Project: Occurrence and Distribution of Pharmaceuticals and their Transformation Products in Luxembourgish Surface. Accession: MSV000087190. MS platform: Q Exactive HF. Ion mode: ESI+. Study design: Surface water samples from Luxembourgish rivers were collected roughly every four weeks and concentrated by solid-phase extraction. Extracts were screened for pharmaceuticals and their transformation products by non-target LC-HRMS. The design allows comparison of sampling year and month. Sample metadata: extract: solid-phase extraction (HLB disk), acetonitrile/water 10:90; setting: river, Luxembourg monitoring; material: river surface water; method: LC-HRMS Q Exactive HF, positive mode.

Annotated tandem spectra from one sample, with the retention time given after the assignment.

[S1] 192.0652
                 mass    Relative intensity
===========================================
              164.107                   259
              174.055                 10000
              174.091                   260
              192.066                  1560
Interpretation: C10H10NO3+; most likely C10H9NO3 as [M+H]+. No structure assigned. Eluted at 830 s.
Peaks: m/z 174.055 C10H8NO2+ loss of H2O | m/z 192.066 C10H10NO3+ precursor

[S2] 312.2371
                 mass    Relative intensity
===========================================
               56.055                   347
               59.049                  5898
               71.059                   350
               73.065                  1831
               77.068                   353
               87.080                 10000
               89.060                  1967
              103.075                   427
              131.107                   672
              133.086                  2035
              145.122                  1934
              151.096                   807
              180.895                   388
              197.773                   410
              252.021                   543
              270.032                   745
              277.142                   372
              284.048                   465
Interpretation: Ion formula C14H34NO6+; adduct and structure open. Eluted at 879 s.
Structure candidates for C14H30O6 [M+NH4]+, most likely first: 13% COCCCCOCCOCCOCCOCCOC | 8% CCCOCCOCCOCCOCCOCCOC | 79% something else
Peaks: m/z 59.049 C3H7O+ | m/z 73.065 C4H9O+ | m/z 87.080 C5H11O+ | m/z 89.060 C4H9O2+ | m/z 103.075 C5H11O2+ | m/z 131.107 C7H15O2+ loss of C7H19NO4 | m/z 133.086 C6H13O3+ loss of C8H21NO3 | m/z 145.122 C8H17O2+ loss of C6H17NO4 | m/z 151.096 C6H15O4+ loss of C8H19NO2

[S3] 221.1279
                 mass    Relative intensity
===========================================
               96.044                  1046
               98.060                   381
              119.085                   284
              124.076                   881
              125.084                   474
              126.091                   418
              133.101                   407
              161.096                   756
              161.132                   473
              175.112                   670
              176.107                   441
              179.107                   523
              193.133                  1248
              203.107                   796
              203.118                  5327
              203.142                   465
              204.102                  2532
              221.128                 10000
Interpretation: C12H17N2O2+; most likely C12H16N2O2 as [M+H]+. No structure assigned. Eluted at 846 s.
Peaks: m/z 96.044 C5H6NO+ loss of C7H11NO | m/z 98.060 C5H8NO+ loss of C7H9NO | m/z 119.085 C9H11+ loss of C3H6N2O2 | m/z 124.076 C7H10NO+ loss of C5H7NO | m/z 126.091 C7H12NO+ loss of C5H5NO | m/z 133.101 C10H13+ loss of C2H4N2O2 | m/z 161.096 C11H13O+ loss of CH4N2O | m/z 176.107 C11H14NO+ loss of CH3NO | m/z 179.107 C11H15O2+ loss of CH2N2 | m/z 193.133 C11H17N2O+ loss of CO | m/z 203.118 C12H15N2O+ loss of H2O | m/z 204.102 C12H14NO2+ loss of NH3 | m/z 221.128 C12H17N2O2+ precursor

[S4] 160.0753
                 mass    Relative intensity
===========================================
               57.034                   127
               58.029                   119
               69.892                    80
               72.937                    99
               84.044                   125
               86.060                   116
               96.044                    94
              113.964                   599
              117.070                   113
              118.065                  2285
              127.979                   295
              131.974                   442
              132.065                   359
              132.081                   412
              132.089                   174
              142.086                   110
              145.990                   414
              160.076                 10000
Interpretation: C10H10NO+; most likely C10H9NO as [M+H]+. No structure assigned. Eluted at 844 s.
Structure candidates for C10H9NO [M+H]+, most likely first: 16% 3-Acetylindole, CC(=O)c1c[nH]c2ccccc12 | 7% Indole-3-acetaldehyde, O=CCc1c[nH]c2ccccc12 | 77% something else
Peaks: m/z 57.034 C3H5O+ loss of C7H5N | m/z 58.029 C2H4NO+ loss of C8H6 | m/z 84.044 C4H6NO+ loss of C6H4 | m/z 96.044 C5H6NO+ loss of C5H4 | m/z 117.070 C9H9+ loss of HNCO | m/z 118.065 C8H8N+ loss of C2H2O | m/z 132.081 C9H10N+ loss of CO | m/z 160.076 C10H10NO+ precursor

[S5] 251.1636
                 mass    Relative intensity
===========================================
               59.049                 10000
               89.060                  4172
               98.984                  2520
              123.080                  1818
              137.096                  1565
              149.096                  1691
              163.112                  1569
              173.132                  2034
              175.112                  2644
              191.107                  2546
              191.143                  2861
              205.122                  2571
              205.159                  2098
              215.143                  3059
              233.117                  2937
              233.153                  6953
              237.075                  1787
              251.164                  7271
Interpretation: Ion formula C15H23O3+; adduct and structure open. Eluted at 876 s.
Peaks: m/z 59.049 C3H7O+ loss of C12H16O2 | m/z 123.080 C8H11O+ loss of C7H12O2 | m/z 137.096 C9H13O+ loss of C6H10O2 | m/z 149.096 C10H13O+ loss of C5H10O2 | m/z 163.112 C11H15O+ loss of C4H8O2 | m/z 173.132 C13H17+ loss of C2H6O3 | m/z 175.112 C12H15O+ loss of C3H8O2 | m/z 191.107 C12H15O2+ loss of C3H8O | m/z 191.143 C13H19O+ loss of C2H4O2 | m/z 205.122 C13H17O2+ loss of C2H6O | m/z 205.159 C14H21O+ loss of CH2O2 | m/z 215.143 C15H19O+ loss of 2 H2O | m/z 233.153 C15H21O2+ loss of H2O | m/z 251.164 C15H23O3+ precursor

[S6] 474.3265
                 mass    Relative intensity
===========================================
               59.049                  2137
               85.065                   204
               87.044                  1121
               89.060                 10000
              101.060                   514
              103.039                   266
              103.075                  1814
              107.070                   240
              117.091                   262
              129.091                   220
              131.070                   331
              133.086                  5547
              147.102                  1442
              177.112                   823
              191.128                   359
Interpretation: C21H48NO10+; most likely C21H44O10 as [M+NH4]+. No structure assigned. Likely class: Organooxygen compounds. Eluted at 850 s.
Structure candidates for C21H44O10 [M+NH4]+, most likely first: 12% CCOCCOCCOCCOCCOCCOCCOCCOCCOCCOC | 88% something else
Peaks: m/z 59.049 C3H7O+ | m/z 87.044 C4H7O2+ | m/z 89.060 C4H9O2+ | m/z 101.060 C5H9O2+ | m/z 103.075 C5H11O2+ | m/z 133.086 C6H13O3+ | m/z 147.102 C7H15O3+ | m/z 177.112 C8H17O4+

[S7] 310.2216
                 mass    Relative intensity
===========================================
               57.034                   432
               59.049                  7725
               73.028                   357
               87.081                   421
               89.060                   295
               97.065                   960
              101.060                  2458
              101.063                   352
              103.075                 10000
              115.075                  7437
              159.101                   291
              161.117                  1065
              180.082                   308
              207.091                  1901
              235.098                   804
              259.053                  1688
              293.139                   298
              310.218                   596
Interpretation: C14H32NO6+; most likely C14H28O6 as [M+NH4]+. No structure assigned. Likely class: Organooxygen compounds. Eluted at 828 s.
Peaks: m/z 57.034 C3H5O+ | m/z 59.049 C3H7O+ | m/z 87.081 C5H11O+ | m/z 97.065 C6H9O+ | m/z 101.060 C5H9O2+ | m/z 103.075 C5H11O2+ | m/z 115.075 C6H11O2+ loss of C8H21NO4 | m/z 161.117 C8H17O3+ loss of C6H15NO3

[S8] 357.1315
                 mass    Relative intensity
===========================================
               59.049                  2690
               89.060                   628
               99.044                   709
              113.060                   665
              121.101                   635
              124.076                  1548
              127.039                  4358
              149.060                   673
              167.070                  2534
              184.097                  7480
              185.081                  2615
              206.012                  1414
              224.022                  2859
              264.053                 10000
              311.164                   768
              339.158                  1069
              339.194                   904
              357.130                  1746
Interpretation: [M+NH4]+ of C12H21NO8S. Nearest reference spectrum topiramate, CC1(C)OC2COC3(COS(N)(=O)=O)OC(C)(C)OC3C2O1; the fit is partial, so an isomer is as likely. Belongs to Organoheterocyclic compounds > Dioxolopyrans. Eluted at 854 s.
Peaks: m/z 59.049 C3H7O+ | m/z 99.044 C5H7O2+ | m/z 113.060 C6H9O2+ | m/z 124.076 C7H10NO+ | m/z 127.039 C6H7O3+ | m/z 149.060 C9H9O2+ | m/z 167.070 C9H11O3+ loss of C3H14N2O5S | m/z 184.097 C9H14NO3+ loss of C3H11NO5S | m/z 185.081 C9H13O4+ loss of C3H12N2O4S | m/z 224.022 C6H10NO6S+ loss of C6H15NO2 | m/z 264.053 C9H14NO6S+ loss of C3H11NO2 | m/z 357.130 C12H25N2O8S+ precursor

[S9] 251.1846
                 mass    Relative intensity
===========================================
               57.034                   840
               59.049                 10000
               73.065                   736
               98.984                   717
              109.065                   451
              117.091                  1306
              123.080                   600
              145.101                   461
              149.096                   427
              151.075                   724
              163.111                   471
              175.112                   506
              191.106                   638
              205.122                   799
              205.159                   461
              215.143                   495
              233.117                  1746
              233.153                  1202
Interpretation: C12H27O5+; most likely C12H26O5 as [M+H]+. No structure assigned. Likely class: Organooxygen compounds. Eluted at 849 s.
Structure candidates for C12H26O5 [M+H]+, most likely first: 43% Tetrapropylene glycol, CC(O)COC(C)COC(C)COC(C)CO | 4% 1-[1-[2-(2-methoxypropoxy)ethoxy]propan-2-yloxy]propan-2-ol, COC(C)COCCOCC(C)OCC(C)O | 4% CC(O)COC(C)COCC(C)OCC(C)O | 49% something else
Peaks: m/z 57.034 C3H5O+ loss of C9H22O4 | m/z 59.049 C3H7O+ loss of C9H20O4 | m/z 73.065 C4H9O+ loss of C8H18O4 | m/z 109.065 C7H9O+ loss of C5H18O4 | m/z 117.091 C6H13O2+ loss of C6H14O3 | m/z 123.080 C8H11O+ loss of C4H16O4 | m/z 149.096 C10H13O+ loss of C2H14O4 | m/z 163.111 C11H15O+ loss of CH12O4

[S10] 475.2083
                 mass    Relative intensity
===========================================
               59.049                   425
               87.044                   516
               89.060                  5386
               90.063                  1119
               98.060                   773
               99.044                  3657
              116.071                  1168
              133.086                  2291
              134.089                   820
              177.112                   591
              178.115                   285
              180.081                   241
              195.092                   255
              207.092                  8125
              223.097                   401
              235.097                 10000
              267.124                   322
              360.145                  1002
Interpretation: C25H27N6O4+; most likely C25H26N6O4 as [M+H]+. No structure assigned. Eluted at 860 s.
Peaks: m/z 59.049 C3H7O+ | m/z 87.044 C4H7O2+ | m/z 98.060 C5H8NO+ | m/z 99.044 C5H7O2+ | m/z 116.071 C5H10NO2+ | m/z 207.092 C14H11N2+ | m/z 360.145 C20H18N5O2+ loss of C5H9NO2

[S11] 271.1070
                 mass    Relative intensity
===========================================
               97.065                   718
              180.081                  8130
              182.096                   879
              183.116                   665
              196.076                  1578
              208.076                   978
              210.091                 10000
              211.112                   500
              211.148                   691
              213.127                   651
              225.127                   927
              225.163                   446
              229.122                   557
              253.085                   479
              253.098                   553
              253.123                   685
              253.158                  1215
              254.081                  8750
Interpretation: C15H15N2O3+; most likely C15H14N2O3 as [M+H]+. No structure assigned. Eluted at 838 s.
Structure candidates for C15H14N2O3 [M+H]+, most likely first: 37% 10,11-Dihydro-10,11-dihydroxycarbamazepine, NC(=O)N1c2ccccc2C(O)C(O)c2ccccc21 | 63% something else
Peaks: m/z 97.065 C6H9O+ loss of C9H6N2O2 | m/z 180.081 C13H10N+ loss of C2H5NO3 | m/z 182.096 C13H12N+ loss of C2H3NO3 | m/z 183.116 C14H15+ loss of CN2O3 | m/z 196.076 C13H10NO+ loss of C2H5NO2 | m/z 208.076 C14H10NO+ loss of CH5NO2 | m/z 210.091 C14H12NO+ loss of CH3NO2 | m/z 253.098 C15H13N2O2+ loss of H2O | m/z 254.081 C15H12NO3+ loss of NH3

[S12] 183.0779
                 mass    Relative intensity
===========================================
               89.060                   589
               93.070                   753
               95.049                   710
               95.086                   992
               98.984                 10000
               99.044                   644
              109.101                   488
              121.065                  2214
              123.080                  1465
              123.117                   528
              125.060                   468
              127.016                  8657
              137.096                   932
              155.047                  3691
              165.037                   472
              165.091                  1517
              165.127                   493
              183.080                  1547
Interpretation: Ion formula C11H12NaO+; adduct and structure open. This ion alone may not settle the call. Eluted at 863 s.
Peaks: m/z 93.070 C7H9+ loss of C4H3NaO | m/z 95.049 C6H7O+ loss of C5H5Na | m/z 95.086 C7H11+ loss of C4HNaO | m/z 121.065 C8H9O+ loss of C3H3Na | m/z 123.080 C8H11O+ loss of C3HNa | m/z 127.016 C7H4NaO+ loss of C4H8 | m/z 155.047 C9H8NaO+ loss of C2H4 | m/z 183.080 C11H12NaO+ precursor

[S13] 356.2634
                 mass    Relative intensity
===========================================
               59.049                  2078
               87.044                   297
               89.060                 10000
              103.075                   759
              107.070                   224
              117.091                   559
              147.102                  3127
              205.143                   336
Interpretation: C16H38NO7+; most likely C16H34O7 as [M+NH4]+. No structure assigned. Likely class: Organooxygen compounds. Eluted at 875 s.
Structure candidates for C16H34O7 [M+NH4]+, most likely first: 35% CC(O)COC(C)COC(C)COC(C)COCCOCCO | 13% CC(CO)OCC(C)OCC(C)OCC(C)OCCOCCO (in silico) | 4% CC(COCCO)OCC(C)OCC(C)OCC(C)OCCO | 48% something else
Peaks: m/z 59.049 C3H7O+ | m/z 89.060 C4H9O2+ | m/z 103.075 C5H11O2+ | m/z 117.091 C6H13O2+ | m/z 147.102 C7H15O3+

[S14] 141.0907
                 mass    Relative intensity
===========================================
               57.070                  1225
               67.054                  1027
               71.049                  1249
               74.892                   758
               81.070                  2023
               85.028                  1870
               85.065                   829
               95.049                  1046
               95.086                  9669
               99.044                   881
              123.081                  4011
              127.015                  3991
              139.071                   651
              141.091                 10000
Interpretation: Ion formula C8H13O2+; adduct and structure open. Eluted at 823 s.
Structure candidates for C8H14O3 [M+H-H2O]+, most likely first: 10% 4-keto-n-caprylic acid, CCCCC(=O)CCC(=O)O | 90% something else
Peaks: m/z 57.070 C4H9+ loss of C4H4O2 | m/z 67.054 C5H7+ loss of C3H6O2 | m/z 71.049 C4H7O+ loss of C4H6O | m/z 81.070 C6H9+ loss of C2H4O2 | m/z 85.028 C4H5O2+ loss of C4H8 | m/z 85.065 C5H9O+ loss of C3H4O | m/z 95.049 C6H7O+ loss of C2H6O | m/z 95.086 C7H11+ loss of CH2O2 | m/z 99.044 C5H7O2+ loss of C3H6 | m/z 123.081 C8H11O+ loss of H2O | m/z 141.091 C8H13O2+ precursor

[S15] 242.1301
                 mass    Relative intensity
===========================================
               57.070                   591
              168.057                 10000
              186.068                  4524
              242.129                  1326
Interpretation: [M+H]+ of C13H20ClNO: threo-Dihydrobupropion, CC(NC(C)(C)C)C(O)c1cccc(Cl)c1. Likely class: Benzene and substituted derivatives. Eluted at 827 s.
Structure candidates for C13H20ClNO [M+H]+, most likely first: 97% threo-Dihydrobupropion, CC(NC(C)(C)C)C(O)c1cccc(Cl)c1 | 3% something else
Peaks: m/z 57.070 C4H9+ loss of C9H12ClNO | m/z 168.057 C9H11ClN+ loss of C4H10O | m/z 186.068 C9H13ClNO+ loss of C4H8 | m/z 242.129 C13H21ClNO+ precursor

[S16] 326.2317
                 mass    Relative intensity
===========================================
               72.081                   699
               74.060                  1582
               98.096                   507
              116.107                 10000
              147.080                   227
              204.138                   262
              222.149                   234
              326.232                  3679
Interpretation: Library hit: Bisoprolol; C18H31NO4; [M+H]+; CC(C)NCC(O)COc1ccc(COCCOC(C)C)cc1. Class: Benzenoids / Benzene and substituted derivatives. Eluted at 829 s.
Peaks: m/z 72.081 C4H10N+ | m/z 74.060 C3H8NO+ | m/z 98.096 C6H12N+ | m/z 116.107 C6H14NO+ | m/z 147.080 C10H11O+ loss of C8H21NO3 | m/z 222.149 C13H20NO2+ loss of C5H12O2 | m/z 326.232 C18H32NO4+ precursor

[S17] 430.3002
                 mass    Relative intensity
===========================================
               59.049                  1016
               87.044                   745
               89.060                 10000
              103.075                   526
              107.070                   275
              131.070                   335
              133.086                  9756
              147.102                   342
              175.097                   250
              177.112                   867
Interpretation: C19H44NO9+; most likely C19H40O9 as [M+NH4]+. No structure assigned. Likely class: Organooxygen compounds. Eluted at 849 s.
Peaks: m/z 59.049 C3H7O+ | m/z 87.044 C4H7O2+ | m/z 89.060 C4H9O2+ | m/z 103.075 C5H11O2+ | m/z 133.086 C6H13O3+ | m/z 177.112 C8H17O4+

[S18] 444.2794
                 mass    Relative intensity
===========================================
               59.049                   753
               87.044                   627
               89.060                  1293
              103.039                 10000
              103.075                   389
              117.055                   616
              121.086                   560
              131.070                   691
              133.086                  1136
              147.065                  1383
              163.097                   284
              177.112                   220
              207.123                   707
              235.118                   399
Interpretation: C19H42NO10+; most likely C19H38O10 as [M+NH4]+. No structure assigned. Likely class: Carboxylic acids and derivatives. Eluted at 851 s.
Structure candidates for C19H38O10 [M+NH4]+, most likely first: 16% CC(C)(C)OC(=O)COCCOCCOCCOCCOCCOCCOCO (in silico) | 84% something else
Peaks: m/z 59.049 C3H7O+ | m/z 87.044 C4H7O2+ | m/z 89.060 C4H9O2+ | m/z 103.039 C4H7O3+ | m/z 117.055 C5H9O3+ | m/z 121.086 C5H13O3+ | m/z 131.070 C6H11O3+ | m/z 133.086 C6H13O3+ | m/z 147.065 C6H11O4+ | m/z 207.123 C9H19O5+

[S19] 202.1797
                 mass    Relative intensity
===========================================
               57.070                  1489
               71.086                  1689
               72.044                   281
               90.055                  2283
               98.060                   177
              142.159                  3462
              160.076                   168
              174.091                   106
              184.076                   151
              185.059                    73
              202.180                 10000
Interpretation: C11H24NO2+; most likely C11H23NO2 as [M+H]+. No structure assigned. Likely class: Carboxylic acids and derivatives. Eluted at 835 s.
Peaks: m/z 57.070 C4H9+ loss of C7H15NO2 | m/z 71.086 C5H11+ loss of C6H13NO2 | m/z 72.044 C3H6NO+ loss of C8H18O | m/z 90.055 C3H8NO2+ loss of C8H16 | m/z 98.060 C5H8NO+ loss of C6H16O | m/z 142.159 C9H20N+ loss of C2H4O2 | m/z 202.180 C11H24NO2+ precursor

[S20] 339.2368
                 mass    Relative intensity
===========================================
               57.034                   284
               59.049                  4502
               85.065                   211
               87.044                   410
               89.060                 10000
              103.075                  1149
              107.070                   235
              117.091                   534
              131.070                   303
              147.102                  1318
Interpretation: C16H35O7+; most likely C16H34O7 as [M+H]+. No structure assigned. Likely class: Organooxygen compounds. Eluted at 871 s.
Peaks: m/z 59.049 C3H7O+ | m/z 87.044 C4H7O2+ | m/z 89.060 C4H9O2+ | m/z 103.075 C5H11O2+ | m/z 117.091 C6H13O2+ | m/z 147.102 C7H15O3+ loss of C9H20O4

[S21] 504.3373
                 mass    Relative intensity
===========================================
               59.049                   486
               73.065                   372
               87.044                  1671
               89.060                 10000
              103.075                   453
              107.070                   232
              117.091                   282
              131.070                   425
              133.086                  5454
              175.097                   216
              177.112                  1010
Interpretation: C22H50NO11+; most likely C22H46O11 as [M+NH4]+. No structure assigned. Likely class: Organooxygen compounds. Eluted at 830 s.
Structure candidates for C22H46O11 [M+NH4]+, most likely first: 61% CCOCCOCCOCCOCCOCCOCCOCCOCCOCCOCCO | 3% OCCOCCOCCOCCOCCCCOCCOCCOCCOCCOCCO | 36% something else
Peaks: m/z 59.049 C3H7O+ | m/z 87.044 C4H7O2+ | m/z 89.060 C4H9O2+ | m/z 103.075 C5H11O2+ | m/z 131.070 C6H11O3+ | m/z 133.086 C6H13O3+ | m/z 177.112 C8H17O4+

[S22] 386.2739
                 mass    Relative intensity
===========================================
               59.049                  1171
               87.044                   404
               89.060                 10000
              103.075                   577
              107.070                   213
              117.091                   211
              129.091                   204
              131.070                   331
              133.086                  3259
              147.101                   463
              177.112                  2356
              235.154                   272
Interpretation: C17H40NO8+; most likely C17H36O8 as [M+NH4]+. No structure assigned. Likely class: Organooxygen compounds. Eluted at 834 s.
Structure candidates for C17H36O8 [M+NH4]+, most likely first: 7% CC(O)COC(C)COC(C)COCCOCCOCCOCCO (in silico) | 6% CC(CO)OCC(C)OCC(C)OCCOCCOCCOCCO (in silico) | 87% something else
Peaks: m/z 59.049 C3H7O+ | m/z 87.044 C4H7O2+ | m/z 89.060 C4H9O2+ | m/z 103.075 C5H11O2+ | m/z 133.086 C6H13O3+ | m/z 147.101 C7H15O3+ | m/z 177.112 C8H17O4+

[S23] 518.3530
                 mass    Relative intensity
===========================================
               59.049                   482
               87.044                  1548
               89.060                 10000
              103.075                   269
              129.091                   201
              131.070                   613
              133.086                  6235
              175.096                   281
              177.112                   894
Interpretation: C23H52NO11+; most likely C23H48O11 as [M+NH4]+. No structure assigned. Likely class: Organooxygen compounds. Eluted at 874 s.
Peaks: m/z 59.049 C3H7O+ | m/z 87.044 C4H7O2+ | m/z 89.060 C4H9O2+ | m/z 131.070 C6H11O3+ | m/z 133.086 C6H13O3+ | m/z 177.112 C8H17O4+

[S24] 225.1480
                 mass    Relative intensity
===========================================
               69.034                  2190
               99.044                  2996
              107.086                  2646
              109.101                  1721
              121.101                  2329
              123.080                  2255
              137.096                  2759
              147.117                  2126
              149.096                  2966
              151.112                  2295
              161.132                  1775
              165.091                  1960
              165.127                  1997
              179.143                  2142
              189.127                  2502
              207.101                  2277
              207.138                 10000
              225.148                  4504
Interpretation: C13H21O3+; most likely C13H20O3 as [M+H]+. No structure assigned. Eluted at 840 s.
Peaks: m/z 69.034 C4H5O+ loss of C9H16O2 | m/z 99.044 C5H7O2+ loss of C8H14O | m/z 107.086 C8H11+ loss of C5H10O3 | m/z 109.101 C8H13+ loss of C5H8O3 | m/z 121.101 C9H13+ loss of C4H8O3 | m/z 123.080 C8H11O+ loss of C5H10O2 | m/z 137.096 C9H13O+ loss of C4H8O2 | m/z 147.117 C11H15+ loss of C2H6O3 | m/z 149.096 C10H13O+ loss of C3H8O2 | m/z 151.112 C10H15O+ loss of C3H6O2 | m/z 161.132 C12H17+ loss of CH2O2 + H2O | m/z 165.091 C10H13O2+ loss of C3H8O | m/z 165.127 C11H17O+ loss of C2H4O2 | m/z 179.143 C12H19O+ loss of CH2O2 | m/z 189.127 C13H17O+ loss of 2 H2O | m/z 207.138 C13H19O2+ loss of H2O | m/z 225.148 C13H21O3+ precursor

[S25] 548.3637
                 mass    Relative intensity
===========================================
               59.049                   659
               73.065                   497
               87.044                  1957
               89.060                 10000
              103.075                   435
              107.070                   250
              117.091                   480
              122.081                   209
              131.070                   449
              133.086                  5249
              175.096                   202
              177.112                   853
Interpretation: C24H54NO12+; most likely C24H50O12 as [M+NH4]+. No structure assigned. Likely class: Organooxygen compounds. Eluted at 843 s.
Structure candidates for C24H50O12 [M+NH4]+, most likely first: 13% CCOCCOCCOCCOCCOCCOCCOCCOCCOCCOCCOCCO (in silico) | 87% something else
Peaks: m/z 59.049 C3H7O+ | m/z 73.065 C4H9O+ | m/z 87.044 C4H7O2+ | m/z 89.060 C4H9O2+ | m/z 103.075 C5H11O2+ | m/z 117.091 C6H13O2+ | m/z 131.070 C6H11O3+ | m/z 133.086 C6H13O3+ | m/z 177.112 C8H17O4+

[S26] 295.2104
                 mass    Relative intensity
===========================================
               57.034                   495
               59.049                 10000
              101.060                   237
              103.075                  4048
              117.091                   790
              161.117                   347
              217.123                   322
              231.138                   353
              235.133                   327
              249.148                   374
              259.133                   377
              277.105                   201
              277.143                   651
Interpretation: C14H31O6+; most likely C14H30O6 as [M+H]+. No structure assigned. Likely class: Organooxygen compounds. Eluted at 846 s.
Structure candidates for C14H30O6 [M+H]+, most likely first: 13% CC(O)COC(C)COC(C)COC(C)COCCO (in silico) | 87% something else
Peaks: m/z 57.034 C3H5O+ | m/z 59.049 C3H7O+ | m/z 103.075 C5H11O2+ loss of C9H20O4 | m/z 117.091 C6H13O2+ loss of C8H18O4

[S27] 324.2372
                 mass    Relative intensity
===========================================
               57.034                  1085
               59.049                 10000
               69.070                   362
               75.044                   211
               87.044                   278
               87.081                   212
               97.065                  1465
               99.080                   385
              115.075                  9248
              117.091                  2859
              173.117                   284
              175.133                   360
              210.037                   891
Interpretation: C15H34NO6+; most likely C15H30O6 as [M+NH4]+. No structure assigned. Eluted at 878 s.
Peaks: m/z 57.034 C3H5O+ | m/z 59.049 C3H7O+ | m/z 97.065 C6H9O+ | m/z 115.075 C6H11O2+ | m/z 117.091 C6H13O2+

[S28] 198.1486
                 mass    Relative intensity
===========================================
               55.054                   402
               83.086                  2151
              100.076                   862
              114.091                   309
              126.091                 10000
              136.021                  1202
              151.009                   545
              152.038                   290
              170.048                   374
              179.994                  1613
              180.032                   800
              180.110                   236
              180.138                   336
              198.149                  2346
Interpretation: Ion formula C11H20NO2+; adduct and structure open. Eluted at 876 s.
Peaks: m/z 55.054 C4H7+ loss of C7H13NO2 | m/z 83.086 C6H11+ loss of C5H9NO2 | m/z 100.076 C5H10NO+ loss of C6H10O | m/z 126.091 C7H12NO+ loss of C4H8O | m/z 198.149 C11H20NO2+ precursor
